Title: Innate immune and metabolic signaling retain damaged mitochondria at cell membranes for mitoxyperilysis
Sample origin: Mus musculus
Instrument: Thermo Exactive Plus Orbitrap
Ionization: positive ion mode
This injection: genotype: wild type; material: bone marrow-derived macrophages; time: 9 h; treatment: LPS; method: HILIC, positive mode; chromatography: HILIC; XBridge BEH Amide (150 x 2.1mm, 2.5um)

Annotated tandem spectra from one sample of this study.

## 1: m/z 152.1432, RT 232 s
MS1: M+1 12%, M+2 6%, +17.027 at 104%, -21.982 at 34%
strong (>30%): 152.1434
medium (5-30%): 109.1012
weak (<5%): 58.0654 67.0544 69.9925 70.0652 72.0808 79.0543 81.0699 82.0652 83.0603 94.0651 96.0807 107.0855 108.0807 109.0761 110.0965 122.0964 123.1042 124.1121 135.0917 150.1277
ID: Composition C10H18N+; not identified further. Confidence 0.93.
Assigned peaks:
m/z 58.0654 C3H8N+ loss of C7H10
m/z 67.0544 C5H7+ loss of C5H11N
m/z 70.0652 C4H8N+ loss of C6H10
m/z 72.0808 C4H10N+ loss of C6H8
m/z 79.0543 C6H7+ loss of C4H11N
m/z 81.0699 C6H9+ loss of C4H9N
m/z 82.0652 C5H8N+ loss of C5H10
m/z 94.0651 C6H8N+ loss of C4H10
m/z 96.0807 C6H10N+ loss of C4H8
m/z 107.0855 C8H11+ loss of C2H7N
m/z 108.0807 C7H10N+ loss of C3H8
m/z 109.1012 C8H13+ loss of C2H5N
m/z 110.0965 C7H12N+ loss of C3H6
m/z 122.0964 C8H12N+ loss of C2H6
m/z 124.1121 C8H14N+ loss of C2H4
m/z 152.1434 C10H18N+ precursor

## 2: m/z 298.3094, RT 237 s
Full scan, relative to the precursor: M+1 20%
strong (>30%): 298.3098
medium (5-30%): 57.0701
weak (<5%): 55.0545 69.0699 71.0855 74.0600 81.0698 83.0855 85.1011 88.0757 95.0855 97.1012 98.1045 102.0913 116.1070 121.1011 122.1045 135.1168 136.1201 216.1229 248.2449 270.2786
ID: Ion C19H40NO+, likely [M+H]+ of C19H39NO; structure open. Class: Fatty Acyls. Confidence 0.91.
Structure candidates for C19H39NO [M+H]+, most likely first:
N-methyloctadecanamide, CCCCCCCCCCCCCCCCCC(=O)NC 0.49
nonadecanamide, CCCCCCCCCCCCCCCCCCC(N)=O 0.07
none of these 0.44
Assigned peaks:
m/z 55.0545 C4H7+
m/z 57.0701 C4H9+
m/z 69.0699 C5H9+
m/z 71.0855 C5H11+
m/z 74.0600 C3H8NO+
m/z 81.0698 C6H9+
m/z 83.0855 C6H11+
m/z 85.1011 C6H13+
m/z 88.0757 C4H10NO+
m/z 95.0855 C7H11+
m/z 97.1012 C7H13+
m/z 102.0913 C5H12NO+ loss of C14H28
m/z 116.1070 C6H14NO+ loss of C13H26
m/z 121.1011 C9H13+ loss of C10H27NO
m/z 135.1168 C10H15+ loss of C9H25NO
m/z 270.2786 C17H36NO+ loss of C2H4
m/z 298.3098 C19H40NO+ precursor

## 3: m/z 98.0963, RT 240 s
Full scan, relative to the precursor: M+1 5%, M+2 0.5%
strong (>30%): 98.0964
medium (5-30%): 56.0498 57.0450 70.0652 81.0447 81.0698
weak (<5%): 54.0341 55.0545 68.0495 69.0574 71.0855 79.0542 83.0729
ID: Composition C6H12N+; not identified further. Confidence 0.99.
Assigned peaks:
m/z 54.0341 C3H4N+ loss of C3H8
m/z 55.0545 C4H7+ loss of C2H5N
m/z 56.0498 C3H6N+ loss of C3H6
m/z 68.0495 C4H6N+ loss of C2H6
m/z 70.0652 C4H8N+ loss of C2H4
m/z 71.0855 C5H11+ loss of HCN
m/z 81.0698 C6H9+ loss of NH3
m/z 98.0964 C6H12N+ precursor

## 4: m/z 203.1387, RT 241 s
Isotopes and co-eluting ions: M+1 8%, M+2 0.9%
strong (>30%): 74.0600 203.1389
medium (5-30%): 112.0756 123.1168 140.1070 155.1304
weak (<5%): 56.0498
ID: Best ion formula, uncertain: C9H19N2O3+. Confidence 0.68.
Assigned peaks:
m/z 56.0498 C3H6N+ loss of C6H13NO3
m/z 74.0600 C3H8NO+ loss of C6H11NO2
m/z 112.0756 C6H10NO+ loss of C3H9NO2
m/z 140.1070 C8H14NO+ loss of CH5NO2
m/z 203.1389 C9H19N2O3+ precursor

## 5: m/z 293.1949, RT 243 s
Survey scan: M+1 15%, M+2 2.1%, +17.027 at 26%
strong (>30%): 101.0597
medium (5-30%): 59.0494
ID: Ion C14H29O6+, likely [M+H]+ of C14H28O6; structure open. Confidence 0.99.
Assigned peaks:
m/z 59.0494 C3H7O+
m/z 101.0597 C5H9O2+ loss of C9H20O4

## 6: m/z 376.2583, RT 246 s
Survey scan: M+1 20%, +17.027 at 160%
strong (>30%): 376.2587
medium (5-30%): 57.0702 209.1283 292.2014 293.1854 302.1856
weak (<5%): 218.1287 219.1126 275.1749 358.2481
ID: Composition C21H34N3O3+; not identified further. Class: Benzene and substituted derivatives. Confidence 0.93.
Assigned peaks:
m/z 57.0702 C4H9+
m/z 209.1283 C11H17N2O2+ loss of C10H17NO
m/z 218.1287 C12H16N3O+ loss of C9H18O2
m/z 219.1126 C12H15N2O2+ loss of C9H19NO
m/z 275.1749 C16H23N2O2+ loss of C5H11NO
m/z 292.2014 C16H26N3O2+ loss of C5H8O
m/z 293.1854 C16H25N2O3+ loss of C5H9N
m/z 302.1856 C17H24N3O2+ loss of C4H10O
m/z 358.2481 C21H32N3O2+ loss of H2O
m/z 376.2587 C21H34N3O3+ precursor

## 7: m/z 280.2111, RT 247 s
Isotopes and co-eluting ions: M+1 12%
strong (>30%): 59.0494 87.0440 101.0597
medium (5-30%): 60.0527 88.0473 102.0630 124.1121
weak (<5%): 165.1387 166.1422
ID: Ion C13H30NO5+, likely [M+NH4]+ of C13H26O5; structure open. Confidence 0.91.
Assigned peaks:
m/z 59.0494 C3H7O+
m/z 87.0440 C4H7O2+ loss of C9H23NO3
m/z 101.0597 C5H9O2+ loss of C8H21NO3

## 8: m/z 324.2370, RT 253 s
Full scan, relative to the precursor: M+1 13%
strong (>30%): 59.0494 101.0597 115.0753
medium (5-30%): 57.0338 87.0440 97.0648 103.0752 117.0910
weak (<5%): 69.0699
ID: Best ion formula, uncertain: C15H34NO6+. Confidence 0.75.
Assigned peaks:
m/z 57.0338 C3H5O+
m/z 59.0494 C3H7O+
m/z 69.0699 C5H9+
m/z 87.0440 C4H7O2+
m/z 97.0648 C6H9O+
m/z 101.0597 C5H9O2+
m/z 103.0752 C5H11O2+
m/z 115.0753 C6H11O2+
m/z 117.0910 C6H13O2+

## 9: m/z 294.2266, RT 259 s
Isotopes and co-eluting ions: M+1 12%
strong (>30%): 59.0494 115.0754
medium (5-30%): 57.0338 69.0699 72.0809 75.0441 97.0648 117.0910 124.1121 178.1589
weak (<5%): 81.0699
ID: Ion C14H32NO5+, likely [M+NH4]+ of C14H28O5; structure open. Confidence 0.90.
Assigned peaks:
m/z 57.0338 C3H5O+
m/z 59.0494 C3H7O+
m/z 69.0699 C5H9+
m/z 75.0441 C3H7O2+
m/z 81.0699 C6H9+
m/z 97.0648 C6H9O+ loss of C8H23NO4
m/z 115.0754 C6H11O2+ loss of C8H21NO3
m/z 117.0910 C6H13O2+ loss of C8H19NO3
m/z 178.1589 C12H20N+ loss of C2H12O5

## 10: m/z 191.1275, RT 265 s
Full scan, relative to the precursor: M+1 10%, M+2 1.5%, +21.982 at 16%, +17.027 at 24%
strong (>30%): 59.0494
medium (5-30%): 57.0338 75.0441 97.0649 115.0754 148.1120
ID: Ion C9H19O4+, likely [M+H]+ of C9H18O4; structure open. Confidence 0.82.
Assigned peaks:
m/z 57.0338 C3H5O+ loss of C6H14O3
m/z 59.0494 C3H7O+ loss of C6H12O3
m/z 75.0441 C3H7O2+ loss of C6H12O2
m/z 97.0649 C6H9O+ loss of C3H10O3
m/z 115.0754 C6H11O2+ loss of C3H8O2

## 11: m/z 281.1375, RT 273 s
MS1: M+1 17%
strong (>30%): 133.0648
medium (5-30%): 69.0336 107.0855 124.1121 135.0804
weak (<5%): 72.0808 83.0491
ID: Composition C15H21O5+; not identified further. Confidence 0.99.
Assigned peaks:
m/z 69.0336 C4H5O+
m/z 83.0491 C5H7O+ loss of C10H14O4
m/z 107.0855 C8H11+ loss of C7H10O5
m/z 133.0648 C9H9O+ loss of C6H12O4
m/z 135.0804 C9H11O+ loss of C6H10O4

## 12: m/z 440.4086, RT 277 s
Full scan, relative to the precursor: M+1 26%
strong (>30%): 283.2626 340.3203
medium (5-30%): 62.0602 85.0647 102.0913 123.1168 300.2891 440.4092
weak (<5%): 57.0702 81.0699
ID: Ion C27H54NO3+, likely [M+H]+ of C27H53NO3; structure open. Class: Fatty Acyls. Confidence 0.98.
Structure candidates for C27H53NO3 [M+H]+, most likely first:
CCCCCCCCCCCCCCCC(=O)OCCN1C(C)(C)CC(O)CC1(C)C (in silico) 0.20
none of these 0.80
Assigned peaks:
m/z 57.0702 C4H9+
m/z 62.0602 C2H8NO+
m/z 81.0699 C6H9+
m/z 85.0647 C5H9O+
m/z 102.0913 C5H12NO+
m/z 123.1168 C9H15+
m/z 283.2626 C18H35O2+ loss of C9H19NO
m/z 300.2891 C18H38NO2+ loss of C9H16O
m/z 340.3203 C21H42NO2+ loss of C6H12O
m/z 440.4092 C27H54NO3+ precursor

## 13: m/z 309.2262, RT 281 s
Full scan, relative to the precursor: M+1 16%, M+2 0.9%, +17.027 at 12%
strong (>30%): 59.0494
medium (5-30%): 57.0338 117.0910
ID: Ion C15H33O6+, likely [M+H]+ of C15H32O6; structure open. Class: Organooxygen compounds. Confidence 1.00.
Structure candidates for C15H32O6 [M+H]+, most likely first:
PPG (5), CC(O)COC(C)COC(C)COC(C)COC(C)CO 0.28
CC(O)COCC(C)OC(C)COCC(C)OC(C)CO 0.08
CC(O)COC(C)COCC(C)OCC(C)OCC(C)O 0.04
OCCCOCCCOCCCOCCCOCCCO 0.03
none of these 0.57
Assigned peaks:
m/z 57.0338 C3H5O+
m/z 59.0494 C3H7O+
m/z 117.0910 C6H13O2+ loss of C9H20O4

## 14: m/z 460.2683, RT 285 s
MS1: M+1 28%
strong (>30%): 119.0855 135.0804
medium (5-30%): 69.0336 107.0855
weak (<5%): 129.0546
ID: The ion is best explained as C26H38NO6+.
Assigned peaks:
m/z 69.0336 C4H5O+
m/z 107.0855 C8H11+
m/z 119.0855 C9H11+
m/z 129.0546 C6H9O3+
m/z 135.0804 C9H11O+

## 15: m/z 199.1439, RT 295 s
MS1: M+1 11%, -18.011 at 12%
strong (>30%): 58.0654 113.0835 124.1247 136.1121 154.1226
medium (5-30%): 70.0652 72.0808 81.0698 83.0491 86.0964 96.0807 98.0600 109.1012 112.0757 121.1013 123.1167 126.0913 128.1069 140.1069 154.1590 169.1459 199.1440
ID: Composition C10H19N2O2+; not identified further. Confidence 0.93.
Assigned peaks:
m/z 58.0654 C3H8N+ loss of C7H11NO2
m/z 70.0652 C4H8N+ loss of C6H11NO2
m/z 72.0808 C4H10N+ loss of C6H9NO2
m/z 81.0698 C6H9+ loss of C4H10N2O2
m/z 83.0491 C5H7O+ loss of C5H12N2O
m/z 86.0964 C5H12N+ loss of C5H7NO2
m/z 96.0807 C6H10N+ loss of C4H9NO2
m/z 98.0600 C5H8NO+ loss of C5H11NO
m/z 109.1012 C8H13+ loss of C2H6N2O2
m/z 112.0757 C6H10NO+ loss of C4H9NO
m/z 121.1013 C9H13+ loss of CH6N2O2
m/z 123.1167 C9H15+ loss of CH4N2O2
m/z 126.0913 C7H12NO+ loss of C3H7NO
m/z 128.1069 C7H14NO+ loss of C3H5NO
m/z 136.1121 C9H14N+ loss of CH5NO2
m/z 140.1069 C8H14NO+ loss of C2H5NO
m/z 154.1226 C9H16NO+ loss of CH3NO
m/z 199.1440 C10H19N2O2+ precursor

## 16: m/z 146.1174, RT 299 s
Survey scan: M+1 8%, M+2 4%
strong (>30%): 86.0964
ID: Composition C7H16NO2+; not identified further. Class: Carboxylic acids and derivatives. Confidence 0.95.
Assigned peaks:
m/z 86.0964 C5H12N+ loss of C2H4O2

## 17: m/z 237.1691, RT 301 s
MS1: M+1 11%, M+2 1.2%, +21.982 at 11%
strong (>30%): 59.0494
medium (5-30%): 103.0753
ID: Ion C11H25O5+, likely [M+H]+ of C11H24O5; structure open. Class: Organooxygen compounds. Confidence 0.99.
Assigned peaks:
m/z 59.0494 C3H7O+ loss of C8H18O4
m/z 103.0753 C5H11O2+ loss of C6H14O3

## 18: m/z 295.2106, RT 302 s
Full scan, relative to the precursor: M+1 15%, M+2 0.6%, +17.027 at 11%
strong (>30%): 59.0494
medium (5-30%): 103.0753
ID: Ion C14H31O6+, likely [M+H]+ of C14H30O6; structure open. Class: Organooxygen compounds. Confidence 0.99.
Structure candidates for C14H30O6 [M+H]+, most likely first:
COCCOCCCOCCCOCCOCCOC (in silico) 0.08
CC(O)COCC(C)OCCOC(C)COCC(C)O 0.06
CC(O)COC(C)COCCOCC(C)OCC(C)O 0.05
OCCCOCCCOCCCOCCOCCCO (in silico) 0.03
none of these 0.78
Assigned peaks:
m/z 59.0494 C3H7O+
m/z 103.0753 C5H11O2+ loss of C9H20O4

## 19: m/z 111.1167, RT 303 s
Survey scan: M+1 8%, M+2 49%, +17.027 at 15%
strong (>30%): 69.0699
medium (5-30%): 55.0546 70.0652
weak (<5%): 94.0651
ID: Composition C8H15+; not identified further. Confidence 1.00.
Assigned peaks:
m/z 55.0546 C4H7+ loss of C4H8
m/z 69.0699 C5H9+ loss of C3H6

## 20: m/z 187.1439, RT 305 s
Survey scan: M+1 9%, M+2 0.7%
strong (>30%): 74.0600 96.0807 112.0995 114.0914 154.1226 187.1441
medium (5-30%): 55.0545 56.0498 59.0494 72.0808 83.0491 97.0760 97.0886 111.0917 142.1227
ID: Ion C9H19N2O2+, likely [M+H]+ of C9H18N2O2; structure open. Confidence 0.90.
Structure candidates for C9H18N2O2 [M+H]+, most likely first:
CC1(C)CC(=NO)CC(C)(C)N1O 0.25
5-ethyl-3-hydroxy-2,2,4,4-tetramethyl-1-oxidoimidazol-1-ium, CCC1=[N+]([O-])C(C)(C)N(O)C1(C)C 0.11
3-hydroxy-2,2,4,4,6-pentamethyl-1-oxido-5H-pyrimidin-1-ium, CC1=[N+]([O-])C(C)(C)N(O)C(C)(C)C1 0.07
CC1=[N+]([O-])C(C)C(C)N(O)C1(C)C 0.05
none of these 0.52
Assigned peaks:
m/z 55.0545 C4H7+ loss of C5H12N2O2
m/z 56.0498 C3H6N+ loss of C6H13NO2
m/z 59.0494 C3H7O+ loss of C6H12N2O
m/z 72.0808 C4H10N+ loss of C5H9NO2
m/z 74.0600 C3H8NO+ loss of C6H11NO
m/z 83.0491 C5H7O+ loss of C4H12N2O
m/z 96.0807 C6H10N+ loss of C3H9NO2
m/z 97.0760 C5H9N2+ loss of C4H10O2
m/z 111.0917 C6H11N2+ loss of C3H8O2
m/z 114.0914 C6H12NO+ loss of C3H7NO
m/z 142.1227 C8H16NO+ loss of CH3NO
m/z 187.1441 C9H19N2O2+ precursor

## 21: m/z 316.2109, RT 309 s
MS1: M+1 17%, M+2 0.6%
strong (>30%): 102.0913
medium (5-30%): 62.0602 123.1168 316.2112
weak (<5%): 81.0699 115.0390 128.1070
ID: Ion C16H30NO5+, likely [M+H]+ of C16H29NO5; structure open. Class: Fatty Acyls. Confidence 0.91.
Structure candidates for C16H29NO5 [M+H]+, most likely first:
COC(=O)CCC(=O)OCCN1C(C)(C)CC(O)CC1(C)C 0.10
CC1(C)CC(OC(=O)CCCC(=O)O)CC(C)(C)N1CCO (in silico) 0.03
COC(=O)CCC(=O)OC1CC(C)(C)N(CCO)C(C)(C)C1 (in silico) 0.03
none of these 0.84
Assigned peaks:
m/z 62.0602 C2H8NO+
m/z 81.0699 C6H9+
m/z 102.0913 C5H12NO+
m/z 115.0390 C5H7O3+
m/z 123.1168 C9H15+ loss of C7H15NO5
m/z 128.1070 C7H14NO+ loss of C9H16O4
m/z 316.2112 C16H30NO5+ precursor

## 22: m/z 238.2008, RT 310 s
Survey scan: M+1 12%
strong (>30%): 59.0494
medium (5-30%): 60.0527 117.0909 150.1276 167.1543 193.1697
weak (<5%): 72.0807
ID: Ion C11H28NO4+, likely [M+NH4]+ of C11H24O4; structure open. Class: Organooxygen compounds. Confidence 0.90.
Structure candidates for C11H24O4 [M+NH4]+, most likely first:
CCOC(C)OCC(C)OC(C)OCC 0.08
1-[1-(1-ethoxypropan-2-yloxy)propan-2-yloxy]propan-2-ol, CCOCC(C)OCC(C)OCC(C)O 0.04
none of these 0.88
Assigned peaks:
m/z 59.0494 C3H7O+ loss of C8H21NO3
m/z 117.0909 C6H13O2+ loss of C5H15NO2
m/z 150.1276 C10H16N+ loss of CH12O4

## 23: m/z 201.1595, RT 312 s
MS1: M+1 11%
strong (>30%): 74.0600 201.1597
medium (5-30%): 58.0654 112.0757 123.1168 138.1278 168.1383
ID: Ion C10H21N2O2+, likely [M+H]+ of C10H20N2O2; structure open. Confidence 0.87.
Structure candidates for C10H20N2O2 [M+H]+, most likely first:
N-(1-hydroxy-2,2,6,6-tetramethylpiperidin-4-yl)formamide, CC1(C)CC(NC=O)CC(C)(C)N1O 0.62
none of these 0.38
Assigned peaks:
m/z 58.0654 C3H8N+ loss of C7H13NO2
m/z 74.0600 C3H8NO+ loss of C7H13NO
m/z 112.0757 C6H10NO+ loss of C4H11NO
m/z 123.1168 C9H15+ loss of CH6N2O2
m/z 138.1278 C9H16N+ loss of CH5NO2
m/z 201.1597 C10H21N2O2+ precursor

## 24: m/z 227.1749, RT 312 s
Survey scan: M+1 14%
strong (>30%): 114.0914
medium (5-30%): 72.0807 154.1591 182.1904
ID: Composition C12H23N2O2+; not identified further. Confidence 0.99.
Assigned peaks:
m/z 72.0807 C4H10N+ loss of C8H13NO2
m/z 114.0914 C6H12NO+ loss of C6H11NO
m/z 154.1591 C10H20N+ loss of C2H3NO2

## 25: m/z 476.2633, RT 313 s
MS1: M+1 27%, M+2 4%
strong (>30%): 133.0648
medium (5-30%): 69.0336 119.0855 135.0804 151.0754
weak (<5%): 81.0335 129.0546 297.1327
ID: Best ion formula, uncertain: C26H38NO7+. Confidence 0.52.
Assigned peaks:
m/z 69.0336 C4H5O+
m/z 81.0335 C5H5O+
m/z 119.0855 C9H11+
m/z 129.0546 C6H9O3+
m/z 133.0648 C9H9O+
m/z 135.0804 C9H11O+
m/z 151.0754 C9H11O2+
m/z 297.1327 C15H21O6+ loss of C11H17NO
